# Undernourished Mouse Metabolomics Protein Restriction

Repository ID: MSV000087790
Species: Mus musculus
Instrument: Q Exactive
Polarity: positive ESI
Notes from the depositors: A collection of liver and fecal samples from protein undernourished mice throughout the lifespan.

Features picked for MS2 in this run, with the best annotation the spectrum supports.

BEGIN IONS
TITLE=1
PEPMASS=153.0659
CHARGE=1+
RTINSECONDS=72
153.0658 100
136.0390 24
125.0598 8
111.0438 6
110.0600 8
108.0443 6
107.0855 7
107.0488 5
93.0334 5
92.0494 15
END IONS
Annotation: Ion C7H9N2O2+, likely [M+H]+ of C7H8N2O2; structure open.
Fragment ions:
92.0494: C6H6N+ (CH3NO2 lost)
93.0334: C6H5O+ (CH4N2O lost)
108.0443: C6H6NO+ (CH3NO lost)
110.0600: C6H8NO+ (HNCO lost)
111.0438: C6H7O2+ (CH2N2 lost)
136.0390: C7H6NO2+ (NH3 lost)
153.0658: C7H9N2O2+ precursor
Chance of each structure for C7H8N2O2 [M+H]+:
3-Amino-4-hydroxybenzamide, NC(=O)c1ccc(O)c(N)c1: 19%
4-amino-3-hydroxybenzamide, NC(=O)c1ccc(N)c(O)c1: 3%
none of these: 78%

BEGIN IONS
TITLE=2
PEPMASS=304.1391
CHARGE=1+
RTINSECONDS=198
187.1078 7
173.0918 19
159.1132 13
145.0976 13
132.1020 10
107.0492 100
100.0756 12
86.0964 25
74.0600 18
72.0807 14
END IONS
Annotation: Ion formula C13H22NO7+; adduct and structure open. Likely class: Organooxygen compounds.
Fragment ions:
107.0492: C7H7O+ (C6H15NO6 lost)

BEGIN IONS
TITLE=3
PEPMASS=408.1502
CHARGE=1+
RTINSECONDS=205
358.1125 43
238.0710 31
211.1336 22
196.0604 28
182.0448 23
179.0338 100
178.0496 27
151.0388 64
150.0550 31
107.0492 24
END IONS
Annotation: Ion formula C16H26NO11+; adduct and structure open.
Fragment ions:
107.0492: C7H7O+
150.0550: C8H8NO2+
151.0388: C8H7O3+
178.0496: C9H8NO3+
179.0338: C9H7O4+
182.0448: C8H8NO4+
196.0604: C9H10NO4+
211.1336: C12H19O3+ (C4H7NO8 lost)
358.1125: C15H20NO9+ (CH6O2 lost)

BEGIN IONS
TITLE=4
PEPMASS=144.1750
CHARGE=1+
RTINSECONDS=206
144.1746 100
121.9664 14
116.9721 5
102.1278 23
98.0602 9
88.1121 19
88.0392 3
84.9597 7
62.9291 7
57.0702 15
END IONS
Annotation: Ion C9H22N+, likely [M+H]+ of C9H21N; structure open. Likely class: Organonitrogen compounds.
Fragment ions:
57.0702: C4H9+ (C5H13N lost)
88.1121: C5H14N+ (C4H8 lost)
102.1278: C6H16N+ (C3H6 lost)
144.1746: C9H22N+ precursor
Chance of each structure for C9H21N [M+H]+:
Tripropylamine, CCCN(CCC)CCC: 47%
N-butyl-N-methylbutan-1-amine, CCCCN(C)CCCC: 5%
none of these: 48%

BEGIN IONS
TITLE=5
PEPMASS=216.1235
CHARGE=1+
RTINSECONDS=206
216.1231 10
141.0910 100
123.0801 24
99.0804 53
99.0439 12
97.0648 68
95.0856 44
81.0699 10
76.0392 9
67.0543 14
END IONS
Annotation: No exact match. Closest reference: *N=CC(=O)O with * = one 8:1 acyl chain ([M+H]+ 198.1125), shifted by +18.0106 (+H2O). Ion formula C10H18NO4+. The scaffold is a hypothesis.
Fragment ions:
67.0543: C5H7+ (C5H11NO4 lost)
76.0392: C2H6NO2+ (C8H12O2 lost)
81.0699: C6H9+ (C4H9NO4 lost)
95.0856: C7H11+ (C3H7NO4 lost)
97.0648: C6H9O+ (C4H9NO3 lost)
99.0439: C5H7O2+ (C5H11NO2 lost)
99.0804: C6H11O+ (C4H7NO3 lost)
123.0801: C8H11O+ (C2H7NO3 lost)
141.0910: C8H13O2+ (C2H5NO2 lost)
216.1231: C10H18NO4+ precursor

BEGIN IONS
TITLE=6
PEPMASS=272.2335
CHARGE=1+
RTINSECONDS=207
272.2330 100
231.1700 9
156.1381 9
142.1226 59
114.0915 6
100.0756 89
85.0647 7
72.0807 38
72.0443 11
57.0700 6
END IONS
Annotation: Ion C14H30N3O2+, likely [M+H]+ of C14H29N3O2; structure open.
Fragment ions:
57.0700: C4H9+
72.0443: C3H6NO+
72.0807: C4H10N+
85.0647: C5H9O+ (C9H21N3O lost)
100.0756: C5H10NO+ (C9H20N2O lost)
114.0915: C6H12NO+ (C8H18N2O lost)
142.1226: C8H16NO+ (C6H14N2O lost)
156.1381: C9H18NO+ (C5H12N2O lost)
272.2330: C14H30N3O2+ precursor
Chance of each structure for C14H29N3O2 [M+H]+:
CCCCC(=O)NCCCCNCCCNC(C)=O (in silico): 16%
CCCCC(=O)NCCCNCCCCNC(C)=O (in silico): 5%
none of these: 79%

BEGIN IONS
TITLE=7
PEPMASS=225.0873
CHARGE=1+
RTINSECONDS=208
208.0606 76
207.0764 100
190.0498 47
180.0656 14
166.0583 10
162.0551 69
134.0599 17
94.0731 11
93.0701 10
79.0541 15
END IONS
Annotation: Ion formula C10H13N2O4+; adduct and structure open.
Fragment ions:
79.0541: C6H7+ (C4H6N2O4 lost)
93.0701: C7H9+ (C3H4N2O4 lost)
134.0599: C8H8NO+ (C2H5NO3 lost)
162.0551: C9H8NO2+ (CH5NO2 lost)
180.0656: C9H10NO3+ (CH3NO lost)
190.0498: C10H8NO3+ (H2O + NH3 lost)
207.0764: C10H11N2O3+ (H2O lost)
208.0606: C10H10NO4+ (NH3 lost)

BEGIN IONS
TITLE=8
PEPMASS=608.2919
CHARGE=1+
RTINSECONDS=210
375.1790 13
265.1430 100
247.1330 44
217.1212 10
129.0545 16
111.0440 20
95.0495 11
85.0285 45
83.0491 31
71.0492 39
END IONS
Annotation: Ion C27H46NO14+, likely [M+NH4]+ of C27H42O14; structure open.
Fragment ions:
71.0492: C4H7O+
83.0491: C5H7O+
85.0285: C4H5O2+
95.0495: C6H7O+
111.0440: C6H7O2+
129.0545: C6H9O3+
247.1330: C15H19O3+
265.1430: C15H21O4+

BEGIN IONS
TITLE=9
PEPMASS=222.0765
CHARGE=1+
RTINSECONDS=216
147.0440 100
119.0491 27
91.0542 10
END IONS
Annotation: Ion formula C11H12NO4+; adduct and structure open.
Fragment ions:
91.0542: C7H7+ (C4H5NO4 lost)
119.0491: C8H7O+ (C3H5NO3 lost)
147.0440: C9H7O2+ (C2H5NO2 lost)

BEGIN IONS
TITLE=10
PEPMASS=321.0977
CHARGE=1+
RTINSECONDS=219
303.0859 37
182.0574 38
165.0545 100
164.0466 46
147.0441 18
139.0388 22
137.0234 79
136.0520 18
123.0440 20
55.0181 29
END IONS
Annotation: Ion formula C16H17O7+; adduct and structure open.
Fragment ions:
55.0181: C3H3O+
123.0440: C7H7O2+ (C9H10O5 lost)
136.0520: C8H8O2+•
137.0234: C7H5O3+ (C9H12O4 lost)
139.0388: C7H7O3+ (C9H10O4 lost)
147.0441: C9H7O2+ (C7H10O5 lost)
164.0466: C9H8O3+•
165.0545: C9H9O3+ (C7H8O4 lost)
182.0574: C9H10O4+•
303.0859: C16H15O6+ (H2O lost)

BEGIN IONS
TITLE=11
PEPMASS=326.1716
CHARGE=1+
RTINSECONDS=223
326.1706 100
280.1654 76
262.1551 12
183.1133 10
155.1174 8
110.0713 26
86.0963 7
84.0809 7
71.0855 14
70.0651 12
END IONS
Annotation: Level 4: C15H23N3O5 | [M+H]+.
Fragment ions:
70.0651: C4H8N+
71.0855: C5H11+
84.0809: C5H10N+
86.0963: C5H12N+
110.0713: C5H8N3+
155.1174: C8H15N2O+ (C7H9NO4 lost)
183.1133: C9H15N2O2+ (C6H9NO3 lost)
262.1551: C14H20N3O2+ (CH2O2 + H2O lost)
280.1654: C14H22N3O3+ (CH2O2 lost)
326.1706: C15H24N3O5+ precursor

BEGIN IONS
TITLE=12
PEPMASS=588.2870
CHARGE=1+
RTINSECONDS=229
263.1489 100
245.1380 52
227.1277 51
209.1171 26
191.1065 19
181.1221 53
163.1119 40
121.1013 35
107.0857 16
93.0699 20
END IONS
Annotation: Ion formula C24H46NO15+; adduct and structure open.
Fragment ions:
93.0699: C7H9+
107.0857: C8H11+
121.1013: C9H13+
163.1119: C11H15O+
181.1221: C11H17O2+
191.1065: C12H15O2+
209.1171: C12H17O3+
227.1277: C12H19O4+
245.1380: C12H21O5+
263.1489: C12H23O6+

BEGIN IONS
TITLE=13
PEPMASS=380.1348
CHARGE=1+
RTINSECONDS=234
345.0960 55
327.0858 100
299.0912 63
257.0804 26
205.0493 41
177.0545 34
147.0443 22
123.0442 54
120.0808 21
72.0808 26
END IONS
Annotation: Ion formula C18H22NO8+; adduct and structure open.
Fragment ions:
123.0442: C7H7O2+
147.0443: C9H7O2+
177.0545: C10H9O3+
205.0493: C11H9O4+ (C7H13NO4 lost)
257.0804: C15H13O4+ (C3H9NO4 lost)
299.0912: C17H15O5+ (CH7NO3 lost)
327.0858: C18H15O6+ (2 H2O + NH3 lost)
345.0960: C18H17O7+ (H2O + NH3 lost)

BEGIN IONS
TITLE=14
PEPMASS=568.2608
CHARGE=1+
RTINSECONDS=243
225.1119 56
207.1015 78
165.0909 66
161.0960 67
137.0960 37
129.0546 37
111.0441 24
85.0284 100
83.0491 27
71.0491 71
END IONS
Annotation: Ion C24H42NO14+, likely [M+NH4]+ of C24H38O14; structure open.
Fragment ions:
71.0491: C4H7O+
83.0491: C5H7O+
85.0284: C4H5O2+
111.0441: C6H7O2+
129.0546: C6H9O3+
137.0960: C9H13O+
161.0960: C11H13O+
165.0909: C10H13O2+
207.1015: C12H15O3+
225.1119: C12H17O4+

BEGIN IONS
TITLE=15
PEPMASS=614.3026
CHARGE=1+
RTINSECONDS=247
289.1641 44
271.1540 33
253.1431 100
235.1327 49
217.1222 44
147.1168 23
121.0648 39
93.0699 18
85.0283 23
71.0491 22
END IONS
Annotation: Ion C26H48NO15+, likely [M+NH4]+ of C26H44O15; structure open. Likely class: Fatty Acyls.
Fragment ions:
71.0491: C4H7O+
85.0283: C4H5O2+
93.0699: C7H9+
121.0648: C8H9O+
147.1168: C11H15+
217.1222: C14H17O2+
235.1327: C14H19O3+
253.1431: C14H21O4+
271.1540: C14H23O5+
289.1641: C14H25O6+

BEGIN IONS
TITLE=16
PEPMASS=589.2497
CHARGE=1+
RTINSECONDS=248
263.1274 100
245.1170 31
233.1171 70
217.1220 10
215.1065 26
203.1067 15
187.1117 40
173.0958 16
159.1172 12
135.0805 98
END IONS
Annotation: Ion formula C27H41O14+; adduct and structure open. Likely class: Prenol lipids.
Fragment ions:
135.0805: C9H11O+
159.1172: C12H15+
173.0958: C12H13O+
187.1117: C13H15O+
203.1067: C13H15O2+
215.1065: C14H15O2+
217.1220: C14H17O2+
233.1171: C14H17O3+
245.1170: C15H17O3+
263.1274: C15H19O4+

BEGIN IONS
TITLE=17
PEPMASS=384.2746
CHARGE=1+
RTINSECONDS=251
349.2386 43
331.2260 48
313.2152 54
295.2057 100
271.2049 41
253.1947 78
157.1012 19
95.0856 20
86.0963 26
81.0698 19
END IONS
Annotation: Ion formula C21H38NO5+; adduct and structure open.
Fragment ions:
81.0698: C6H9+
95.0856: C7H11+
157.1012: C12H13+
253.1947: C19H25+ (C2H13NO5 lost)
271.2049: C19H27O+ (C2H11NO4 lost)
295.2057: C21H27O+ (H11NO4 lost)
313.2152: C21H29O2+ (H9NO3 lost)
331.2260: C21H31O3+ (2 H2O + NH3 lost)
349.2386: C21H33O4+ (H2O + NH3 lost)

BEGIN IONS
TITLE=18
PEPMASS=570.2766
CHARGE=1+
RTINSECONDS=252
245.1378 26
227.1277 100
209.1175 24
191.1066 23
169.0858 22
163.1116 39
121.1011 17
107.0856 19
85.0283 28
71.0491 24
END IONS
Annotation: Ion C24H44NO14+, likely [M+NH4]+ of C24H40O14; structure open.
Fragment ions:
71.0491: C4H7O+
85.0283: C4H5O2+
107.0856: C8H11+
121.1011: C9H13+
163.1116: C11H15O+
169.0858: C9H13O3+
191.1066: C12H15O2+
209.1175: C12H17O3+
227.1277: C12H19O4+
245.1378: C12H21O5+

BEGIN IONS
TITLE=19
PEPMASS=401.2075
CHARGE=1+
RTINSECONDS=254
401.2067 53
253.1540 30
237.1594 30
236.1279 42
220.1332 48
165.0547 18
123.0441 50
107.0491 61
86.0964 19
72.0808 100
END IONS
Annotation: Ion C22H29N2O5+, likely [M+H]+ of C22H28N2O5; structure open. Likely class: Phenols.
Fragment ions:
72.0808: C4H10N+
86.0964: C5H12N+
107.0491: C7H7O+
123.0441: C7H7O2+
165.0547: C9H9O3+
220.1332: C13H18NO2+ (C9H11NO3 lost)
236.1279: C13H18NO3+ (C9H11NO2 lost)
237.1594: C13H21N2O2+ (C9H8O3 lost)
253.1540: C13H21N2O3+ (C9H8O2 lost)
401.2067: C22H29N2O5+ precursor
Chance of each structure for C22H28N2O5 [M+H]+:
O=C(CCc1ccc(O)cc1)NCCCCNC(=O)CCc1ccc(O)c(O)c1 (in silico): 21%
none of these: 79%

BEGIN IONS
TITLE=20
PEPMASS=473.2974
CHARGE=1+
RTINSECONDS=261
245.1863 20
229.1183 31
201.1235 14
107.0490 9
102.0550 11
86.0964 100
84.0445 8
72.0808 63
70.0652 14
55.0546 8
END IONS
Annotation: Ion C22H41N4O7+, likely [M+H]+ of C22H40N4O7; structure open.
Fragment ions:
55.0546: C4H7+
70.0652: C4H8N+
72.0808: C4H10N+
84.0445: C4H6NO+
86.0964: C5H12N+
102.0550: C4H8NO2+
107.0490: C7H7O+
201.1235: C9H17N2O3+
229.1183: C10H17N2O4+
245.1863: C12H25N2O3+

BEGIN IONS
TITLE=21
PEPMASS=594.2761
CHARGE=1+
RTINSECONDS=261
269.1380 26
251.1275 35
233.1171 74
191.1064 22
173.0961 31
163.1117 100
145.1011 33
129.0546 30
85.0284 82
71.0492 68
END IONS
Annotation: Ion C26H44NO14+, likely [M+NH4]+ of C26H40O14; structure open.
Fragment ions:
71.0492: C4H7O+
85.0284: C4H5O2+
129.0546: C6H9O3+
145.1011: C11H13+
163.1117: C11H15O+
173.0961: C12H13O+
191.1064: C12H15O2+
233.1171: C14H17O3+
251.1275: C14H19O4+
269.1380: C14H21O5+

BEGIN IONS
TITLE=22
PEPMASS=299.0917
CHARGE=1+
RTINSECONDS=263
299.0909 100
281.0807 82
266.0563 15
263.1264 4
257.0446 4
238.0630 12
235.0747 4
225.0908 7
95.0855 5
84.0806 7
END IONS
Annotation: Ion C17H15O5+, likely [M+H]+ of C17H14O5; structure open.
Fragment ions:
225.0908: C15H13O2+ (C2H2O3 lost)
235.0747: C16H11O2+ (CH2O2 + H2O lost)
238.0630: C15H10O3+•
257.0446: C14H9O5+ (C3H6 lost)
266.0563: C16H10O4+•
281.0807: C17H13O4+ (H2O lost)
299.0909: C17H15O5+ precursor

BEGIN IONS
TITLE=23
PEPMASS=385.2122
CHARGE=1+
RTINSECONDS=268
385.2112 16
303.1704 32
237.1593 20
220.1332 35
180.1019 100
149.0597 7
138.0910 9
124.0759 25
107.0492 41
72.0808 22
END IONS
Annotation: Ion formula C22H29N2O4+; adduct and structure open.
Fragment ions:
72.0808: C4H10N+
107.0492: C7H7O+
124.0759: C7H10NO+
138.0910: C8H12NO+
149.0597: C9H9O2+
180.1019: C10H14NO2+
220.1332: C13H18NO2+ (C9H11NO2 lost)
237.1593: C13H21N2O2+ (C9H8O2 lost)
303.1704: C17H23N2O3+ (C5H6O lost)
385.2112: C22H29N2O4+ precursor

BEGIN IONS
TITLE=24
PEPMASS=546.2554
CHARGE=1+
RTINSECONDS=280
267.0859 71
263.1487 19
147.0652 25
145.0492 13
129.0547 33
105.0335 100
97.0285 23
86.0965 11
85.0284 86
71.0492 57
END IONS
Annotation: Ion C25H40NO12+, likely [M+NH4]+ of C25H36O12; structure open.
Fragment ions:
71.0492: C4H7O+
85.0284: C4H5O2+
97.0285: C5H5O2+
105.0335: C7H5O+
129.0547: C6H9O3+
145.0492: C6H9O4+
147.0652: C6H11O4+
263.1487: C12H23O6+
267.0859: C13H15O6+

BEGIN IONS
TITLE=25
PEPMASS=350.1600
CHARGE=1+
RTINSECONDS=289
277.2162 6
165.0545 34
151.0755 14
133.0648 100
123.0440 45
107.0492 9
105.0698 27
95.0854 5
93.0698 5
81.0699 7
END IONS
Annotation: Ion C18H24NO6+, likely [M+NH4]+ of C18H20O6; structure open.
Fragment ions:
81.0699: C6H9+
93.0698: C7H9+
95.0854: C7H11+
105.0698: C8H9+
107.0492: C7H7O+
123.0440: C7H7O2+
133.0648: C9H9O+
151.0755: C9H11O2+ (C9H13NO4 lost)
165.0545: C9H9O3+ (C9H15NO3 lost)

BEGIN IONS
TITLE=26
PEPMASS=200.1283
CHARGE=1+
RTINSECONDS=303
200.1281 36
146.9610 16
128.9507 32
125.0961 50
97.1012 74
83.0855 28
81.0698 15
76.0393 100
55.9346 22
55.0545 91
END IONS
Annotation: Ion formula C10H18NO3+; adduct and structure open. Likely class: Carboxylic acids and derivatives.
Fragment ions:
55.0545: C4H7+ (C6H11NO3 lost)
76.0393: C2H6NO2+ (C8H12O lost)
81.0698: C6H9+ (C4H9NO3 lost)
83.0855: C6H11+ (C4H7NO3 lost)
97.1012: C7H13+ (C3H5NO3 lost)
125.0961: C8H13O+ (C2H5NO2 lost)
200.1281: C10H18NO3+ precursor

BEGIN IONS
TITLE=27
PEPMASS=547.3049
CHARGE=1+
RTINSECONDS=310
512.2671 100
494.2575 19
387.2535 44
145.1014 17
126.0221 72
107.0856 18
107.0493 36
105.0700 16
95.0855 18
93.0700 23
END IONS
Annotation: Ion formula C26H47N2O8S+; adduct and structure open. This ion alone may not settle the call.
Fragment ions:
93.0700: C7H9+
95.0855: C7H11+
105.0700: C8H9+
107.0493: C7H7O+
107.0856: C8H11+
126.0221: C2H8NO3S+
145.1014: C11H13+
387.2535: C24H35O4+ (C2H12N2O4S lost)
494.2575: C26H40NO6S+ (2 H2O + NH3 lost)
512.2671: C26H42NO7S+ (H2O + NH3 lost)

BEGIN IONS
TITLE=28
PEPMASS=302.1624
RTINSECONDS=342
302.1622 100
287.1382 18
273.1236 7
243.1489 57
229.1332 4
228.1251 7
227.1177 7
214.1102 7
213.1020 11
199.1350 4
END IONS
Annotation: No annotation.

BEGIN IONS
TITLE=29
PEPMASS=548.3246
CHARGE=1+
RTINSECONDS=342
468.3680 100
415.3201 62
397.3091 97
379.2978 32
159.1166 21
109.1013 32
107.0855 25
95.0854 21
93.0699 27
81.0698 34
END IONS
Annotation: Ion formula C27H50NO8S+; adduct and structure open. Likely class: Steroids and steroid derivatives.
Fragment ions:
81.0698: C6H9+
93.0699: C7H9+
95.0854: C7H11+
107.0855: C8H11+
109.1013: C8H13+
159.1166: C12H15+
468.3680: C27H50NO5+ (SO3 lost)

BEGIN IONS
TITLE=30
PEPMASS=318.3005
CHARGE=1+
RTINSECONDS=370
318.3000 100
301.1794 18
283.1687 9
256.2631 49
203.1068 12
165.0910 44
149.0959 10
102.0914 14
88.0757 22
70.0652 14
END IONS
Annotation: Ion formula C18H40NO3+; adduct and structure open.
Fragment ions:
70.0652: C4H8N+
88.0757: C4H10NO+
102.0914: C5H12NO+
256.2631: C16H34NO+ (C2H6O2 lost)
318.3000: C18H40NO3+ precursor

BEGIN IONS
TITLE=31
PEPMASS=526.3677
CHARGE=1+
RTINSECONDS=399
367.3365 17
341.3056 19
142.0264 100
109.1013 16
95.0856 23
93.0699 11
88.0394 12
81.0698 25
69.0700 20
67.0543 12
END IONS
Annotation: Formula only (level 4): C29H52NO5P, [M+H]+.
Fragment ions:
67.0543: C5H7+
69.0700: C5H9+
81.0698: C6H9+
88.0394: C3H6NO2+
93.0699: C7H9+
95.0856: C7H11+
109.1013: C8H13+
142.0264: C2H9NO4P+
367.3365: C27H43+ (C2H10NO5P lost)

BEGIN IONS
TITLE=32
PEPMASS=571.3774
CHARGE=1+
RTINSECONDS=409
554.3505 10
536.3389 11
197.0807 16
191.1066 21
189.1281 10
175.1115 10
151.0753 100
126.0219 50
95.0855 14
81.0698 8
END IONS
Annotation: Ion C30H55N2O6S+, likely [M+NH4]+ of C30H51NO6S; structure open. Likely class: Prenol lipids.
Fragment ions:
81.0698: C6H9+
95.0855: C7H11+
126.0219: C2H8NO3S+
151.0753: C9H11O2+
175.1115: C12H15O+
189.1281: C13H17O+
191.1066: C12H15O2+
197.0807: C10H13O4+
536.3389: C30H50NO5S+ (H2O + NH3 lost)
554.3505: C30H52NO6S+ (NH3 lost)
Chance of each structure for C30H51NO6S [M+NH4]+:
Cc1c(O)cc2c(c1C)OC(C)(CCCC(C)CCCC(C)CCCC(C)C(=O)NCCS(=O)(=O)O)CC2 (in silico): 20%
none of these: 80%

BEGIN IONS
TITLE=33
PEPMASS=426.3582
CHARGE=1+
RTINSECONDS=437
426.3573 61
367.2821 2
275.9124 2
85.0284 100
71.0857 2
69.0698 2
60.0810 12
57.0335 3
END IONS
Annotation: [M+H]+ of CAR 18:1, C25H47NO4 (rule-based lipid annotation).
Fragment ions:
60.0810: C3H10N+
85.0284: C4H5O2+
426.3573: C25H48NO4+ precursor

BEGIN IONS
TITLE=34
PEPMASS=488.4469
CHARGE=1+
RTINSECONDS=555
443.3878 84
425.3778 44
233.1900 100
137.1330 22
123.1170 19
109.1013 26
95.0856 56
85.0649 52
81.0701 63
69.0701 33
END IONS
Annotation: Best ion formula, uncertain: C32H58NO2+.
Fragment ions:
69.0701: C5H9+
81.0701: C6H9+
85.0649: C5H9O+
95.0856: C7H11+
109.1013: C8H13+
123.1170: C9H15+
137.1330: C10H17+
233.1900: C16H25O+
425.3778: C30H49O+ (C2H9NO lost)
443.3878: C30H51O2+ (C2H7N lost)

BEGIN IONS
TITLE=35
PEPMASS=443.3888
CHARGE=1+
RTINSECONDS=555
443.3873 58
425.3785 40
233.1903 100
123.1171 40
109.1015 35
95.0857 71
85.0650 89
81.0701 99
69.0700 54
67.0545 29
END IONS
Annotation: Ion formula C30H51O2+; adduct and structure open. May be an in-source fragment of 34.
Fragment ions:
67.0545: C5H7+
69.0700: C5H9+
81.0701: C6H9+
85.0650: C5H9O+
95.0857: C7H11+
109.1015: C8H13+
123.1171: C9H15+
233.1903: C16H25O+
425.3785: C30H49O+ (H2O lost)
443.3873: C30H51O2+ precursor
